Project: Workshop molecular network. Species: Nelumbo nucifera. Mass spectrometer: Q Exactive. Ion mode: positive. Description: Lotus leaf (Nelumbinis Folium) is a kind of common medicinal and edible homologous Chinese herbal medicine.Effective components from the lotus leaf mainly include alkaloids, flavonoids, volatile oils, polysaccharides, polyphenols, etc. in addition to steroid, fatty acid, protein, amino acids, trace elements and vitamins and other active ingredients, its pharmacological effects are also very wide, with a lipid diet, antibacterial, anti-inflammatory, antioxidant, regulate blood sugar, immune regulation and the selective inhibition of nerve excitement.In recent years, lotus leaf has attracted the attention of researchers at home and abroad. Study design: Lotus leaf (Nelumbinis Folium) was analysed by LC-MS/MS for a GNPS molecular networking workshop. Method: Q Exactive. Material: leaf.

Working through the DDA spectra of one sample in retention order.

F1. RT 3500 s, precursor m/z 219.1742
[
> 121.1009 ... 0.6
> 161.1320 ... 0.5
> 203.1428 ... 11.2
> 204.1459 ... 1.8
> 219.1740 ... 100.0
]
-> The ion is C15H23O+. May be an in-source fragment. Confidence 1.00.
Peak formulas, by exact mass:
121.1009 C9H13+ (C6H10O lost)
161.1320 C12H17+ (C3H6O lost)
203.1428 C14H19O+ (CH4 lost)
219.1740 C15H23O+ precursor

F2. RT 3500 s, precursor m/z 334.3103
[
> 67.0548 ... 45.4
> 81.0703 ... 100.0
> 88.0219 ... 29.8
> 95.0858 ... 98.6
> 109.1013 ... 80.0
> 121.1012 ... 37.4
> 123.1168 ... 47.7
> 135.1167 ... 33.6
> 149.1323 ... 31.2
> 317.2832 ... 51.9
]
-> The ion is C22H40NO+. Confidence 1.00.
Peak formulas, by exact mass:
67.0548 C5H7+
81.0703 C6H9+
95.0858 C7H11+
109.1013 C8H13+
121.1012 C9H13+
123.1168 C9H15+
135.1167 C10H15+
149.1323 C11H17+

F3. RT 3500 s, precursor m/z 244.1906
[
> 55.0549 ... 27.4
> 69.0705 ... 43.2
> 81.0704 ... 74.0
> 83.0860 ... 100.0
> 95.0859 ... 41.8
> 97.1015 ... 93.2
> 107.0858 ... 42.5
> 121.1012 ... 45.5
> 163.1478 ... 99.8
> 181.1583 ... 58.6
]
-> The ion is C13H26NO3+. Class: Fatty Acyls. Confidence 1.00.
Peak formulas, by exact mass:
55.0549 C4H7+
69.0705 C5H9+
81.0704 C6H9+
83.0860 C6H11+
95.0859 C7H11+
97.1015 C7H13+
107.0858 C8H11+
121.1012 C9H13+
163.1478 C12H19+ (CH7NO3 lost)
181.1583 C12H21O+ (CH5NO2 lost)

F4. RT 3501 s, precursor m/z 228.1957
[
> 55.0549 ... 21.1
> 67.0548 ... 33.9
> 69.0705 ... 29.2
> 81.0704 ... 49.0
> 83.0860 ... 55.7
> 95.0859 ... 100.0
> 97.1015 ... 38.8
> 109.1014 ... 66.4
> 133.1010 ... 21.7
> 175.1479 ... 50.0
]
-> The ion is C13H26NO2+. Class: Fatty Acyls. Confidence 1.00.
Peak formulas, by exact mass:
55.0549 C4H7+
67.0548 C5H7+
69.0705 C5H9+
81.0704 C6H9+
83.0860 C6H11+
95.0859 C7H11+
97.1015 C7H13+
109.1014 C8H13+
133.1010 C10H13+ (C3H13NO2 lost)
175.1479 C13H19+ (2 H2O + NH3 lost)

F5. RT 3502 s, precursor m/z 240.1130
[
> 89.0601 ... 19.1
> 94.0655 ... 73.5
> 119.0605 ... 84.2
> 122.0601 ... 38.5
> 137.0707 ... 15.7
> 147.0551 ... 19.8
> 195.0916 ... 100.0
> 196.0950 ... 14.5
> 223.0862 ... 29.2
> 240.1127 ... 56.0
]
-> Likely formula C14H13N3O ([M+H]+, ion C14H14N3O+). Confidence 0.93.
Peak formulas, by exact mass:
94.0655 C6H8N+
119.0605 C7H7N2+
122.0601 C7H8NO+
137.0707 C7H9N2O+
147.0551 C8H7N2O+ (C6H7N lost)
195.0916 C13H11N2+ (CH3NO lost)
223.0862 C14H11N2O+ (NH3 lost)
240.1127 C14H14N3O+ precursor

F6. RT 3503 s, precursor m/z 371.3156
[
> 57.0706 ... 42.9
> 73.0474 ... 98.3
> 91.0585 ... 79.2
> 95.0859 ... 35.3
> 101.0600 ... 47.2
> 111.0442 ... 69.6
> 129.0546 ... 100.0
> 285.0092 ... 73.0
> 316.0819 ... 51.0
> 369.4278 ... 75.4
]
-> The ion is C22H43O4+. Confidence 0.96.
Peak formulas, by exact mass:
57.0706 C4H9+
95.0859 C7H11+
101.0600 C5H9O2+
111.0442 C6H7O2+
129.0546 C6H9O3+

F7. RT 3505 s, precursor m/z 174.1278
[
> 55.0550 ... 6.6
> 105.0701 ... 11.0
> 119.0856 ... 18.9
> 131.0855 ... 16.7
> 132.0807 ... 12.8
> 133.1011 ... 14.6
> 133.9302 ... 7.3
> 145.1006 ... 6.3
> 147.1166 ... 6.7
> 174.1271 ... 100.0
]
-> The ion is C12H16N+. Confidence 0.99.
Peak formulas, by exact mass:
55.0550 C4H7+
105.0701 C8H9+ (C4H7N lost)
119.0856 C9H11+ (C3H5N lost)
131.0855 C10H11+ (C2H5N lost)
132.0807 C9H10N+ (C3H6 lost)
133.1011 C10H13+ (C2H3N lost)
145.1006 C11H13+ (CH3N lost)
147.1166 C11H15+ (HCN lost)
174.1271 C12H16N+ precursor

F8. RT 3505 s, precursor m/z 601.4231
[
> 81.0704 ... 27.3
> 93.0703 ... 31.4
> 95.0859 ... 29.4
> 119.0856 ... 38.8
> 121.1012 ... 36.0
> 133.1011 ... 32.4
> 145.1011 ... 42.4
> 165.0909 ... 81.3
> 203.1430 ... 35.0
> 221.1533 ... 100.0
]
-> The ion is C40H57O4+. Class: Prenol lipids. Confidence 1.00.
Peak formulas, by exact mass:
81.0704 C6H9+
93.0703 C7H9+
95.0859 C7H11+
119.0856 C9H11+
121.1012 C9H13+
133.1011 C10H13+
145.1011 C11H13+
165.0909 C10H13O2+
203.1430 C14H19O+
221.1533 C14H21O2+

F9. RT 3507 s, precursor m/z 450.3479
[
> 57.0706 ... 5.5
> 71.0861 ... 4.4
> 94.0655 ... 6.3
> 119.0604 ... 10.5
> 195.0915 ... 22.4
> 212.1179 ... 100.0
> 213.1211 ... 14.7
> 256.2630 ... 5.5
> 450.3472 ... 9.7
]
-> Likely formula C29H43N3O ([M+H]+, ion C29H44N3O+). Confidence 0.93.
Candidates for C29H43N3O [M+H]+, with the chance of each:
22% CCCCCCCCCCCCCCCC(=O)NC(=Nc1ccccc1)Nc1ccccc1 (in silico)
78% other
Peak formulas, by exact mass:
57.0706 C4H9+
71.0861 C5H11+
94.0655 C6H8N+
119.0604 C7H7N2+
195.0915 C13H11N2+
212.1179 C13H14N3+
256.2630 C16H34NO+
450.3472 C29H44N3O+ precursor

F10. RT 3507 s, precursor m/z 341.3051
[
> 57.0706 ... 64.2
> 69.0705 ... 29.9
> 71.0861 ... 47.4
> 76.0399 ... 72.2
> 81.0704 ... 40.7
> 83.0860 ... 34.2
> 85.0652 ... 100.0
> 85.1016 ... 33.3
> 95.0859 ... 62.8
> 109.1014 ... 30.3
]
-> Likely formula C21H40O3 ([M+H]+, ion C21H41O3+). Class: Fatty Acyls. Confidence 0.95.
Peak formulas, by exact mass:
57.0706 C4H9+
69.0705 C5H9+
71.0861 C5H11+
81.0704 C6H9+
83.0860 C6H11+
85.0652 C5H9O+
85.1016 C6H13+
95.0859 C7H11+
109.1014 C8H13+

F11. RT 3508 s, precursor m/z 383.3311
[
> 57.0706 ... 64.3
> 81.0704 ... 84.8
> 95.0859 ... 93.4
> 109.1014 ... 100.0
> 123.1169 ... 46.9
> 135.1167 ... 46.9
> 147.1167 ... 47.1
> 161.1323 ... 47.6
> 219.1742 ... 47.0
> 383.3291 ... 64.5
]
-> The ion is C27H43O+. Confidence 1.00.
Candidates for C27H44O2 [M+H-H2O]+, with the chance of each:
12% alfacalcidol, C=C1C(=CC=C2CCCC3(C)C2CCC3C(C)CCCC(C)C)CC(O)CC1O
88% other
Peak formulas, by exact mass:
57.0706 C4H9+
81.0704 C6H9+
95.0859 C7H11+
109.1014 C8H13+
123.1169 C9H15+
135.1167 C10H15+
147.1167 C11H15+
161.1323 C12H17+
219.1742 C15H23O+
383.3291 C27H43O+ precursor

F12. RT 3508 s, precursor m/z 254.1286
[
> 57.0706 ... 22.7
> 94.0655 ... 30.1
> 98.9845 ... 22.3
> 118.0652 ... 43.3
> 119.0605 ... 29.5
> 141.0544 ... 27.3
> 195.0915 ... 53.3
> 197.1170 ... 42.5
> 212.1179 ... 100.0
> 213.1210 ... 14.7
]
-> Likely formula C15H15N3O ([M+H]+, ion C15H16N3O+). Class: Benzene and substituted derivatives. Confidence 0.92.
Candidates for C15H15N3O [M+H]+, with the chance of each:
13% N-(N,N'-diphenylcarbamimidoyl)acetamide, CC(=O)NC(=Nc1ccccc1)Nc1ccccc1
4% CC(=O)N(C(N)=Nc1ccccc1)c1ccccc1 (in silico)
83% other
Peak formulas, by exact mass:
57.0706 C4H9+
94.0655 C6H8N+
118.0652 C8H8N+
119.0605 C7H7N2+
195.0915 C13H11N2+ (C2H5NO lost)
212.1179 C13H14N3+ (C2H2O lost)

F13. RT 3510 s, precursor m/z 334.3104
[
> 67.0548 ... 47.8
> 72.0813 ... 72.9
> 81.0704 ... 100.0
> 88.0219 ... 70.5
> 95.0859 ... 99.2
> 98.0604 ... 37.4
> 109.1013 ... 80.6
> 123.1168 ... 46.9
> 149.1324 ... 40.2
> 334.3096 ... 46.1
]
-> The ion is C22H40NO+. Confidence 1.00.
Peak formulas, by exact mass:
67.0548 C5H7+
72.0813 C4H10N+
81.0704 C6H9+
95.0859 C7H11+
98.0604 C5H8NO+
109.1013 C8H13+
123.1168 C9H15+
149.1324 C11H17+
334.3096 C22H40NO+ precursor

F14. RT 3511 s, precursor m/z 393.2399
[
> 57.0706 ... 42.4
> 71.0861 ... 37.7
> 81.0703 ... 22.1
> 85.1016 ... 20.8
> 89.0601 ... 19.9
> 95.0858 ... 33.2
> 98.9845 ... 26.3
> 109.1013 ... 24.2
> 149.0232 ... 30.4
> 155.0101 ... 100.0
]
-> The ion is C19H38O6P+. Class: Glycerophospholipids. Confidence 1.00.
Candidates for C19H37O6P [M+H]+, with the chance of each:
30% CPA(16:0/0:0), CCCCCCCCCCCCCCCC(=O)OCC1COP(=O)(O)O1
70% other
Peak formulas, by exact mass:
57.0706 C4H9+
71.0861 C5H11+
81.0703 C6H9+
85.1016 C6H13+
89.0601 C4H9O2+
95.0858 C7H11+
98.9845 H4O4P+
109.1013 C8H13+
149.0232 C8H5O3+
155.0101 C3H8O5P+

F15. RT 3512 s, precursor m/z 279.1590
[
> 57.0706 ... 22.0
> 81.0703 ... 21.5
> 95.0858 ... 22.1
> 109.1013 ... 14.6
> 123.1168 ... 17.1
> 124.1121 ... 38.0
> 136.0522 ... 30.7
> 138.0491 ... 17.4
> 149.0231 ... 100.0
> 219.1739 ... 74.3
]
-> Likely formula C16H22O4 ([M+H]+, ion C16H23O4+). Class: Benzene and substituted derivatives. Confidence 0.93.
Candidates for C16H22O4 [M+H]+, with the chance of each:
18% Dibutyl phthalate, CCCCOC(=O)c1ccccc1C(=O)OCCCC
6% Diisobutyl phthalate, CC(C)COC(=O)c1ccccc1C(=O)OCC(C)C
3% MEHP, CCCCC(CC)COC(=O)c1ccccc1C(=O)O
73% other
Peak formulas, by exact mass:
57.0706 C4H9+
81.0703 C6H9+
95.0858 C7H11+
109.1013 C8H13+
123.1168 C9H15+
136.0522 C8H8O2+•
149.0231 C8H5O3+

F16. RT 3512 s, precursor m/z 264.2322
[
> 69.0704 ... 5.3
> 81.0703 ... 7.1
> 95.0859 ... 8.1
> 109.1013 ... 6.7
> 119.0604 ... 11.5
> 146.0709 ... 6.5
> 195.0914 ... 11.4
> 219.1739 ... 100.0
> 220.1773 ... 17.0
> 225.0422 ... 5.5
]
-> The ion is C17H30NO+. Class: Benzene and substituted derivatives. Confidence 0.92.
Peak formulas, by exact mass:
69.0704 C5H9+
81.0703 C6H9+
95.0859 C7H11+
109.1013 C8H13+
219.1739 C15H23O+ (C2H7N lost)

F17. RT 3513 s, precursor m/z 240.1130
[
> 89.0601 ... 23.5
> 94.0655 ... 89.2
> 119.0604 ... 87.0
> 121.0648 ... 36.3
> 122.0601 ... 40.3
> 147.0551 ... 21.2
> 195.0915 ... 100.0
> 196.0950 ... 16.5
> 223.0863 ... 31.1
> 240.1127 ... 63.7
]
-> The ion is C14H14N3O+. Confidence 0.99.
Peak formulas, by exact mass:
94.0655 C6H8N+
119.0604 C7H7N2+
121.0648 C8H9O+
122.0601 C7H8NO+
147.0551 C8H7N2O+ (C6H7N lost)
195.0915 C13H11N2+ (CH3NO lost)
223.0863 C14H11N2O+ (NH3 lost)
240.1127 C14H14N3O+ precursor

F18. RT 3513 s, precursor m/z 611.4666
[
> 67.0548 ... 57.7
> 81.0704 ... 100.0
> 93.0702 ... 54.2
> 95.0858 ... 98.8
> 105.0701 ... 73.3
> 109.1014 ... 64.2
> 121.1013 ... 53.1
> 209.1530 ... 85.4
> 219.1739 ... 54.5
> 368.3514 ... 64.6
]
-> The ion is C39H63O5+. Confidence 0.99.
Peak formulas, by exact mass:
67.0548 C5H7+
81.0704 C6H9+
93.0702 C7H9+
95.0858 C7H11+
105.0701 C8H9+
109.1014 C8H13+
121.1013 C9H13+
209.1530 C13H21O2+
219.1739 C15H23O+

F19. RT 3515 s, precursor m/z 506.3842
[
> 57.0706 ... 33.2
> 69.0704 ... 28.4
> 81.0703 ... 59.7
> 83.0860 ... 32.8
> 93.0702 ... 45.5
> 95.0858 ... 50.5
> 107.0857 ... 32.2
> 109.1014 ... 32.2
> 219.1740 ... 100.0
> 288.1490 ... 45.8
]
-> The ion is C30H52NO5+. Confidence 1.00.
Peak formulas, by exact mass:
57.0706 C4H9+
69.0704 C5H9+
81.0703 C6H9+
83.0860 C6H11+
93.0702 C7H9+
95.0858 C7H11+
107.0857 C8H11+
109.1014 C8H13+
219.1740 C15H23O+

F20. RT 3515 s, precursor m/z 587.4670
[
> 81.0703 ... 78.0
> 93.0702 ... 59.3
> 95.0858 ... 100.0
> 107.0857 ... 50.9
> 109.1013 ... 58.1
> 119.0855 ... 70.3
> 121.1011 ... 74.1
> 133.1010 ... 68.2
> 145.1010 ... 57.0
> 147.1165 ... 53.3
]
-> The ion is C37H63O5+. Class: Glycerolipids. Confidence 0.92.
Peak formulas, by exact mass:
81.0703 C6H9+
93.0702 C7H9+
95.0858 C7H11+
107.0857 C8H11+
109.1013 C8H13+
119.0855 C9H11+
121.1011 C9H13+
133.1010 C10H13+
145.1010 C11H13+
147.1165 C11H15+

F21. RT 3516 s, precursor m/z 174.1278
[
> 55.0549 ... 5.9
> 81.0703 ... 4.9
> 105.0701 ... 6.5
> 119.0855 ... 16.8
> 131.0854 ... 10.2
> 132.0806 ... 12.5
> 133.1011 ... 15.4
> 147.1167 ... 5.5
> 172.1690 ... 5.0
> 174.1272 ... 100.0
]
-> The ion is C12H16N+. Confidence 0.99.
Peak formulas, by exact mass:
55.0549 C4H7+
81.0703 C6H9+ (C6H7N lost)
105.0701 C8H9+ (C4H7N lost)
119.0855 C9H11+ (C3H5N lost)
131.0854 C10H11+ (C2H5N lost)
132.0806 C9H10N+ (C3H6 lost)
133.1011 C10H13+ (C2H3N lost)
147.1167 C11H15+ (HCN lost)
174.1272 C12H16N+ precursor

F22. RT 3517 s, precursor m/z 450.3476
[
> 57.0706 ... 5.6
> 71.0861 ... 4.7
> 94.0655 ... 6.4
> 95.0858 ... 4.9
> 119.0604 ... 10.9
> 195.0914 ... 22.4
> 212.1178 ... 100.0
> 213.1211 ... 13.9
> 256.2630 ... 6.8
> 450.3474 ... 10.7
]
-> Likely formula C29H43N3O ([M+H]+, ion C29H44N3O+). Confidence 0.93.
Candidates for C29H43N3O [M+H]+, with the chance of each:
22% CCCCCCCCCCCCCCCC(=O)NC(=Nc1ccccc1)Nc1ccccc1 (in silico)
78% other
Peak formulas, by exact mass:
57.0706 C4H9+
71.0861 C5H11+
94.0655 C6H8N+
95.0858 C7H11+
119.0604 C7H7N2+
195.0914 C13H11N2+
212.1178 C13H14N3+
256.2630 C16H34NO+
450.3474 C29H44N3O+ precursor

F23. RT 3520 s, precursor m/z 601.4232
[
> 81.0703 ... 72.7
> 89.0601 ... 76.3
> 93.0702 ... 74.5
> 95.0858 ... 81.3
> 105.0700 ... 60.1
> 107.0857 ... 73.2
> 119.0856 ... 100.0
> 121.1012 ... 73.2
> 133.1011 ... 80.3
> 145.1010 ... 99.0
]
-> The ion is C40H57O4+. Class: Prenol lipids. Confidence 1.00.
Peak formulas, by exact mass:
81.0703 C6H9+
93.0702 C7H9+
95.0858 C7H11+
105.0700 C8H9+
107.0857 C8H11+
119.0856 C9H11+
121.1012 C9H13+
133.1011 C10H13+
145.1010 C11H13+

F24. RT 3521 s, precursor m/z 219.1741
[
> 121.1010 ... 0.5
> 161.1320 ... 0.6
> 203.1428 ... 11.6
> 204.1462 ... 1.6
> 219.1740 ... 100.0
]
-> The ion is C15H23O+. May be an in-source fragment. Confidence 1.00.
Peak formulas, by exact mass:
121.1010 C9H13+ (C6H10O lost)
161.1320 C12H17+ (C3H6O lost)
203.1428 C14H19O+ (CH4 lost)
219.1740 C15H23O+ precursor

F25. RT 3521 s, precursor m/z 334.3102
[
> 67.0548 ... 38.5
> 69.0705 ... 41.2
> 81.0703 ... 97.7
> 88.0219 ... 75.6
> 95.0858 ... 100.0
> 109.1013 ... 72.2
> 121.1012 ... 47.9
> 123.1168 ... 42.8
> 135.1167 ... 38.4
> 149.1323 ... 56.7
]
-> The ion is C22H40NO+. Confidence 1.00.
Peak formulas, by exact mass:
67.0548 C5H7+
69.0705 C5H9+
81.0703 C6H9+
95.0858 C7H11+
109.1013 C8H13+
121.1012 C9H13+
123.1168 C9H15+
135.1167 C10H15+
149.1323 C11H17+

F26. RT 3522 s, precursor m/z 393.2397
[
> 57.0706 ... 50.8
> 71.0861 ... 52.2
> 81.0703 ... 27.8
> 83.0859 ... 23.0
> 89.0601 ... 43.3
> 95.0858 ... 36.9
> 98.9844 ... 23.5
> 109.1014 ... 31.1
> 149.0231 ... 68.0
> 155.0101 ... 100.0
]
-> The ion is C19H38O6P+. Class: Glycerophospholipids. Confidence 1.00.
Candidates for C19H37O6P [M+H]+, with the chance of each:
30% CPA(16:0/0:0), CCCCCCCCCCCCCCCC(=O)OCC1COP(=O)(O)O1
70% other
Peak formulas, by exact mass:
57.0706 C4H9+
71.0861 C5H11+
81.0703 C6H9+
83.0859 C6H11+
89.0601 C4H9O2+
95.0858 C7H11+
98.9844 H4O4P+
109.1014 C8H13+
149.0231 C8H5O3+
155.0101 C3H8O5P+

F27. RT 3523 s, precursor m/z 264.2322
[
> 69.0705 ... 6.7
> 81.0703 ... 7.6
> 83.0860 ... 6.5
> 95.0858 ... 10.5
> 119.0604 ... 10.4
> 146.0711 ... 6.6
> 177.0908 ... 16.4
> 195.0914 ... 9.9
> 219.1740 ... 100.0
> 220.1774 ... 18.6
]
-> The ion is C17H30NO+. Class: Benzene and substituted derivatives. Confidence 0.92.
Peak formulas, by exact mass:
69.0705 C5H9+
81.0703 C6H9+
83.0860 C6H11+
95.0858 C7H11+
219.1740 C15H23O+ (C2H7N lost)

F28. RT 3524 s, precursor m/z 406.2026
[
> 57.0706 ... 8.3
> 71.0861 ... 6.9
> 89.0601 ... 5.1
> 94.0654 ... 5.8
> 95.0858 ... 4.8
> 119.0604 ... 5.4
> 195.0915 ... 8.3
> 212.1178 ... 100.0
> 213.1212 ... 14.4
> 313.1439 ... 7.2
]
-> The ion is C26H24N5+. Class: Benzene and substituted derivatives. Confidence 0.98.
Peak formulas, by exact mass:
57.0706 C4H9+
71.0861 C5H11+
94.0654 C6H8N+
95.0858 C7H11+
119.0604 C7H7N2+
195.0915 C13H11N2+
212.1178 C13H14N3+

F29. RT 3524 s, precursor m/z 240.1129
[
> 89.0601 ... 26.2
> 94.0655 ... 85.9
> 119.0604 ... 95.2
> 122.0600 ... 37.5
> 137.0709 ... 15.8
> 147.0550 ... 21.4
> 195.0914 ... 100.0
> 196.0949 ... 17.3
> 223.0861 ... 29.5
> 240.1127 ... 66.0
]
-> The ion is C14H14N3O+. Confidence 0.99.
Peak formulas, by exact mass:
94.0655 C6H8N+
119.0604 C7H7N2+
122.0600 C7H8NO+
137.0709 C7H9N2O+
147.0550 C8H7N2O+ (C6H7N lost)
195.0914 C13H11N2+ (CH3NO lost)
223.0861 C14H11N2O+ (NH3 lost)
240.1127 C14H14N3O+ precursor

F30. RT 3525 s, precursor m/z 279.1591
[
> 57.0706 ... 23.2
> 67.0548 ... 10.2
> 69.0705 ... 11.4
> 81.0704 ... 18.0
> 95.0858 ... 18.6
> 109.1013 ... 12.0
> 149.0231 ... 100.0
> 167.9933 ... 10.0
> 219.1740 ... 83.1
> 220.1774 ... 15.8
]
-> Likely formula C16H22O4 ([M+H]+, ion C16H23O4+). Class: Benzene and substituted derivatives. Confidence 0.95.
Candidates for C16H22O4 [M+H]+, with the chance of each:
18% Dibutyl phthalate, CCCCOC(=O)c1ccccc1C(=O)OCCCC
6% Diisobutyl phthalate, CC(C)COC(=O)c1ccccc1C(=O)OCC(C)C
3% MEHP, CCCCC(CC)COC(=O)c1ccccc1C(=O)O
73% other
Peak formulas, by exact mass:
57.0706 C4H9+
67.0548 C5H7+
69.0705 C5H9+
81.0704 C6H9+
95.0858 C7H11+
109.1013 C8H13+
149.0231 C8H5O3+

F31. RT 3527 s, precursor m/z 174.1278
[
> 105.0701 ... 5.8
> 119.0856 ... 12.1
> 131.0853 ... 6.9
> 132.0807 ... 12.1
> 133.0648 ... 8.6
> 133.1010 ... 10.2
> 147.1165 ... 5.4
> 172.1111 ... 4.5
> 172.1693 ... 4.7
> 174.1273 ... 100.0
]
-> The ion is C12H16N+. Confidence 0.99.
Peak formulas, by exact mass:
105.0701 C8H9+ (C4H7N lost)
119.0856 C9H11+ (C3H5N lost)
131.0853 C10H11+ (C2H5N lost)
132.0807 C9H10N+ (C3H6 lost)
133.1010 C10H13+ (C2H3N lost)
147.1165 C11H15+ (HCN lost)
174.1273 C12H16N+ precursor

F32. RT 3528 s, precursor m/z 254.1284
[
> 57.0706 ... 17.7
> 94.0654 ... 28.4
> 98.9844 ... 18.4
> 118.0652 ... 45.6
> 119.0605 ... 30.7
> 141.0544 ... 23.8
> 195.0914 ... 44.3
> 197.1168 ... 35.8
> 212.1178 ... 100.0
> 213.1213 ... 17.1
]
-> Likely formula C15H15N3O ([M+H]+, ion C15H16N3O+). Class: Benzene and substituted derivatives. Confidence 0.93.
Candidates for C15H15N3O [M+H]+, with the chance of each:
14% N-(N,N'-diphenylcarbamimidoyl)acetamide, CC(=O)NC(=Nc1ccccc1)Nc1ccccc1
4% CC(=O)N(C(N)=Nc1ccccc1)c1ccccc1 (in silico)
82% other
Peak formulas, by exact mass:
57.0706 C4H9+
94.0654 C6H8N+
118.0652 C8H8N+
119.0605 C7H7N2+
195.0914 C13H11N2+ (C2H5NO lost)
212.1178 C13H14N3+ (C2H2O lost)

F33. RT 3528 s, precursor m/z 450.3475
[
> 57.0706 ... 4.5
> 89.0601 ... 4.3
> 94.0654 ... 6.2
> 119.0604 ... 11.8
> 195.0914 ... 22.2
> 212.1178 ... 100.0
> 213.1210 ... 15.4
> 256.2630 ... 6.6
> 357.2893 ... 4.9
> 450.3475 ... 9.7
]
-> Likely formula C29H43N3O ([M+H]+, ion C29H44N3O+). Confidence 0.93.
Candidates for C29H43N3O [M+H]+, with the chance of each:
22% CCCCCCCCCCCCCCCC(=O)NC(=Nc1ccccc1)Nc1ccccc1 (in silico)
78% other
Peak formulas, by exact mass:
57.0706 C4H9+
94.0654 C6H8N+
119.0604 C7H7N2+
195.0914 C13H11N2+
212.1178 C13H14N3+
256.2630 C16H34NO+
357.2893 C23H37N2O+ (C6H7N lost)
450.3475 C29H44N3O+ precursor

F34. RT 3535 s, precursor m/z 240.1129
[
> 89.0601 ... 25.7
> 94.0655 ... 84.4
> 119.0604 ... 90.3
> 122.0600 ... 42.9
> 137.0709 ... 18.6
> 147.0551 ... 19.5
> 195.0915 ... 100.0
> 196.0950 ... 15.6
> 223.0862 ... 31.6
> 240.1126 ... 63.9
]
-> The ion is C14H14N3O+. Confidence 0.99.
Peak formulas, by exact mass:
94.0655 C6H8N+
119.0604 C7H7N2+
122.0600 C7H8NO+
137.0709 C7H9N2O+
147.0551 C8H7N2O+ (C6H7N lost)
195.0915 C13H11N2+ (CH3NO lost)
223.0862 C14H11N2O+ (NH3 lost)
240.1126 C14H14N3O+ precursor

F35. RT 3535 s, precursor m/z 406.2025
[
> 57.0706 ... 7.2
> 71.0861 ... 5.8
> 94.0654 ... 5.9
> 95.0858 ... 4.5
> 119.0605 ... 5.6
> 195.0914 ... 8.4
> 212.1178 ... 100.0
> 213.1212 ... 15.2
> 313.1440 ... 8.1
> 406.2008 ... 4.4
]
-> The ion is C26H24N5+. Class: Benzene and substituted derivatives. Confidence 0.98.
Peak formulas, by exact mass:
57.0706 C4H9+
71.0861 C5H11+
94.0654 C6H8N+
95.0858 C7H11+
119.0605 C7H7N2+
195.0914 C13H11N2+
212.1178 C13H14N3+
406.2008 C26H24N5+ precursor

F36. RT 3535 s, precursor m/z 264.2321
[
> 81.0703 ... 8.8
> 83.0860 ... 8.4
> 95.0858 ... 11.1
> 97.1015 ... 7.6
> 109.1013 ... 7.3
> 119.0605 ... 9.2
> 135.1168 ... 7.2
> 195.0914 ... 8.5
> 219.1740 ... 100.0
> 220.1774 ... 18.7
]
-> The ion is C17H30NO+. Class: Benzene and substituted derivatives. Confidence 0.92.
Peak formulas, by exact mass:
81.0703 C6H9+
83.0860 C6H11+
95.0858 C7H11+
97.1015 C7H13+
109.1013 C8H13+
135.1168 C10H15+
219.1740 C15H23O+ (C2H7N lost)

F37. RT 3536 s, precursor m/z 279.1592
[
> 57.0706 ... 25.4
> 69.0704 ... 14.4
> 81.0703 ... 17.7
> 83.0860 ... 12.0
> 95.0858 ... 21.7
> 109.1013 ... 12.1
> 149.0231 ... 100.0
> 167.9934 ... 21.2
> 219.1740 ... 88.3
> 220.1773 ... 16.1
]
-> Likely formula C16H22O4 ([M+H]+, ion C16H23O4+). Class: Benzene and substituted derivatives. Confidence 0.94.
Candidates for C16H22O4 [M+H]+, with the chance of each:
18% Dibutyl phthalate, CCCCOC(=O)c1ccccc1C(=O)OCCCC
6% Diisobutyl phthalate, CC(C)COC(=O)c1ccccc1C(=O)OCC(C)C
3% MEHP, CCCCC(CC)COC(=O)c1ccccc1C(=O)O
73% other
Peak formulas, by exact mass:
57.0706 C4H9+
69.0704 C5H9+
81.0703 C6H9+
83.0860 C6H11+
95.0858 C7H11+
109.1013 C8H13+
149.0231 C8H5O3+

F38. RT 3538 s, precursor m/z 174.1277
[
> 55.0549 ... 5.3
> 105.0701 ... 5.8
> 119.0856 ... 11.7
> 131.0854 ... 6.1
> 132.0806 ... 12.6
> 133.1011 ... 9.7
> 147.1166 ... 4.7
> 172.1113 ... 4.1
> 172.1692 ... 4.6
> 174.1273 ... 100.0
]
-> The ion is C12H16N+. Confidence 0.99.
Peak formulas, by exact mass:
55.0549 C4H7+
105.0701 C8H9+ (C4H7N lost)
119.0856 C9H11+ (C3H5N lost)
131.0854 C10H11+ (C2H5N lost)
132.0806 C9H10N+ (C3H6 lost)
133.1011 C10H13+ (C2H3N lost)
147.1166 C11H15+ (HCN lost)
174.1273 C12H16N+ precursor
